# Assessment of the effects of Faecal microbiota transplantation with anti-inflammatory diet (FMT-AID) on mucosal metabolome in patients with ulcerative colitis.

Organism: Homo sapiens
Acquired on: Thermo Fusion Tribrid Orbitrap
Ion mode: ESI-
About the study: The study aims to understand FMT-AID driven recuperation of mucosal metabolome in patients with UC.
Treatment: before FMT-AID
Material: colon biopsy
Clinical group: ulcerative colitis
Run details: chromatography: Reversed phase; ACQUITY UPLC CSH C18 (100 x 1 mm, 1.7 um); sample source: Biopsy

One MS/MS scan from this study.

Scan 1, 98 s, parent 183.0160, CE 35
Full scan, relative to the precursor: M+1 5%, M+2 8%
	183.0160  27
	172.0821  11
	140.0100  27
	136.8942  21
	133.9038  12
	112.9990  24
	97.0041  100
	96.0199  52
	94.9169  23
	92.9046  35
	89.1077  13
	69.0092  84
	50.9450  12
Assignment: Ion C5H3N4O4-, likely [M-H]- of C5H4N4O4; structure open. (p = 0.99).
Possible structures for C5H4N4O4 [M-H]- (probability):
  5-Hydroxyisourate, O=C1N=C(O)C2(O)NC(O)=NC2=N1 (35%)
  1,3,6,8-Tetraazaspiro[4.4]nonane-2,4,7,9-tetrone, O=C1NC(=O)C2(N1)NC(=O)NC2=O (10%)
  7-hydroxy-3,9-dihydropurine-2,6,8-trione, O=c1[nH]c(=O)c2c([nH]1)[nH]c(=O)n2O (8%)
  O=C1NC(=O)C23NC(=O)NC2(N1)O3 (6%)
  NC(=O)N=C1C(=O)NC(=O)NC1=O (in silico) (3%)
  not listed (38%)
Peak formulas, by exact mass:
  69.0092: C2HN2O-
  96.0199: C3H2N3O- (loss of C2HNO3)
  97.0041: C3HN2O2- (loss of C2H2N2O2)
  112.9990: C3HN2O3- (loss of C2H2N2O)
  140.0100: C4H2N3O3- (loss of HNCO)
  183.0160: C5H3N4O4- precursor
